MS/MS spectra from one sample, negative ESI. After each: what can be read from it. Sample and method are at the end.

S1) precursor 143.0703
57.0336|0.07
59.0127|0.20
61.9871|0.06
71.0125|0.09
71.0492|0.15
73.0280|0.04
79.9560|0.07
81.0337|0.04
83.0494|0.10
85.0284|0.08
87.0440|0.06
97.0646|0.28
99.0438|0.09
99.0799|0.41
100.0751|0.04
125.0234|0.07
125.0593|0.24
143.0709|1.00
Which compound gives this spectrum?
Ion formula C7H11O3-; adduct and structure open.
Peaks: m/z 57.0336 C3H5O- loss of C4H6O2; m/z 59.0127 C2H3O2- loss of C5H8O; m/z 71.0125 C3H3O2- loss of C4H8O; m/z 71.0492 C4H7O- loss of C3H4O2; m/z 73.0280 C3H5O2- loss of C4H6O; m/z 81.0337 C5H5O- loss of C2H6O2; m/z 83.0494 C5H7O- loss of C2H4O2; m/z 85.0284 C4H5O2- loss of C3H6O; m/z 87.0440 C4H7O2- loss of C3H4O; m/z 97.0646 C6H9O- loss of CH2O2; m/z 99.0438 C5H7O2- loss of C2H4O; m/z 99.0799 C6H11O- loss of CO2; m/z 125.0593 C7H9O2- loss of H2O; m/z 143.0709 precursor

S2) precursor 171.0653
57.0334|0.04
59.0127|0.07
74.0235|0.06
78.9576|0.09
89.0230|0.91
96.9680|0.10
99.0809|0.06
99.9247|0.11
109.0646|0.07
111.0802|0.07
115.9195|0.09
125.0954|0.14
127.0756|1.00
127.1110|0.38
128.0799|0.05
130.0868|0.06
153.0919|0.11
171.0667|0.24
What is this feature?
Ion C8H11O4-, likely [M-H]- of C8H12O4; structure open.
Peaks: m/z 57.0334 C3H5O-; m/z 59.0127 C2H3O2-; m/z 89.0230 C3H5O3- loss of C5H6O; m/z 99.0809 C6H11O- loss of C2O3; m/z 109.0646 C7H9O- loss of CH2O3; m/z 127.0756 C7H11O2- loss of CO2

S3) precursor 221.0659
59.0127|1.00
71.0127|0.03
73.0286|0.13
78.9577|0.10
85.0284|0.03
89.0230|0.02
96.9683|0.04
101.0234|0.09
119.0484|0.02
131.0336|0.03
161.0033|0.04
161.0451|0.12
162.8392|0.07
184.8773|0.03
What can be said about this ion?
Ion formula C8H13O7-; adduct and structure open.
Peaks: m/z 59.0127 C2H3O2-; m/z 73.0286 C3H5O2-; m/z 101.0234 C4H5O3-

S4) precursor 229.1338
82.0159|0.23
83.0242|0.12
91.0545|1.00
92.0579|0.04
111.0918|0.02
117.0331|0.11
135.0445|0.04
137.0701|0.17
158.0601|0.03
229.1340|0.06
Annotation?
Best ion formula, uncertain: C14H17N2O-. May be an in-source fragment.
Peaks: m/z 82.0159 C3H2N2O-•; m/z 83.0242 C3H3N2O-; m/z 91.0545 C7H7-; m/z 117.0331 C8H5O-; m/z 137.0701 C7H9N2O- loss of C7H8; m/z 229.1340 precursor

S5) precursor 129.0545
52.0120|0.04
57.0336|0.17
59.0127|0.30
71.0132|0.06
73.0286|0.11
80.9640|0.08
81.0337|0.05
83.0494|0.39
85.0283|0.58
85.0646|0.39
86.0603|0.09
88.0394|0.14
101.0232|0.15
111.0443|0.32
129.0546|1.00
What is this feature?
Ion formula C6H9O3-; adduct and structure open.
Peaks: m/z 57.0336 C3H5O- loss of C3H4O2; m/z 59.0127 C2H3O2- loss of C4H6O; m/z 71.0132 C3H3O2- loss of C3H6O; m/z 73.0286 C3H5O2- loss of C3H4O; m/z 81.0337 C5H5O- loss of CH4O2; m/z 83.0494 C5H7O- loss of CH2O2; m/z 85.0283 C4H5O2- loss of C2H4O; m/z 85.0646 C5H9O- loss of CO2; m/z 101.0232 C4H5O3- loss of C2H4; m/z 111.0443 C6H7O2- loss of H2O; m/z 129.0546 precursor

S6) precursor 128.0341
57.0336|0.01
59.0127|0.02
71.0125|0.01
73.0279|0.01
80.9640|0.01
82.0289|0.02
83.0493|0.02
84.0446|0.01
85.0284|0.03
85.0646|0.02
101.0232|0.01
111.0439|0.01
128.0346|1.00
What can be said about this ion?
Ion formula C5H6NO3-; adduct and structure open.
Peaks: m/z 57.0336 C3H5O- loss of C2HNO2; m/z 59.0127 C2H3O2- loss of C3H3NO; m/z 71.0125 C3H3O2- loss of C2H3NO; m/z 73.0279 C3H5O2- loss of C2HNO; m/z 82.0289 C4H4NO- loss of CH2O2; m/z 84.0446 C4H6NO- loss of CO2; m/z 85.0284 C4H5O2- loss of HNCO; m/z 101.0232 C4H5O3- loss of HCN; m/z 128.0346 precursor

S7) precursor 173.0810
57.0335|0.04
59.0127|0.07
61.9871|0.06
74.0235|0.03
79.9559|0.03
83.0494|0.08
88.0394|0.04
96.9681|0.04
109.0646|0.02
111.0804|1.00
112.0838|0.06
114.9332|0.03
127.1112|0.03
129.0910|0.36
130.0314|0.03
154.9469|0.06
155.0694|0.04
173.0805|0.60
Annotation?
Ion C8H13O4-, likely [M-H]- of C8H14O4; structure open.
Peaks: m/z 57.0335 C3H5O-; m/z 59.0127 C2H3O2-; m/z 83.0494 C5H7O- loss of C3H6O3; m/z 111.0804 C7H11O- loss of CH2O3; m/z 129.0910 C7H13O2- loss of CO2; m/z 173.0805 precursor

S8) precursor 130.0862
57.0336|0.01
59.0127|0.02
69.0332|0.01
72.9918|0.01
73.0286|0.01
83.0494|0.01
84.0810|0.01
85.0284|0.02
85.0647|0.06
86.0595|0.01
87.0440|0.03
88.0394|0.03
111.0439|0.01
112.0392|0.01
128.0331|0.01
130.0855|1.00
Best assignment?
Ion formula C6H12NO2-; adduct and structure open.
Peaks: m/z 57.0336 C3H5O- loss of C3H7NO; m/z 59.0127 C2H3O2- loss of C4H9N; m/z 69.0332 C4H5O- loss of C2H7NO; m/z 73.0286 C3H5O2- loss of C3H7N; m/z 83.0494 C5H7O- loss of CH5NO; m/z 84.0810 C5H10N- loss of CH2O2; m/z 85.0284 C4H5O2- loss of C2H7N; m/z 85.0647 C5H9O- loss of CH3NO; m/z 86.0595 C4H8NO- loss of C2H4O; m/z 87.0440 C4H7O2- loss of C2H5N; m/z 88.0394 C3H6NO2- loss of C3H6; m/z 130.0855 precursor

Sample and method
Study organism: Rattus norvegicus
Instrument: Thermo Q Exactive HF-X Orbitrap
Preparation in this study: Cells washed with PBS, quenched in methanol, extracted with methanol:water 4:1 by freeze-thaw, reconstituted in methanol:water 7:3. HSS T3 reversed-phase UPLC, Q Exactive HF-X, positive and negative ESI, full scan m/z 75-1000 with data-dependent MS2.
Method: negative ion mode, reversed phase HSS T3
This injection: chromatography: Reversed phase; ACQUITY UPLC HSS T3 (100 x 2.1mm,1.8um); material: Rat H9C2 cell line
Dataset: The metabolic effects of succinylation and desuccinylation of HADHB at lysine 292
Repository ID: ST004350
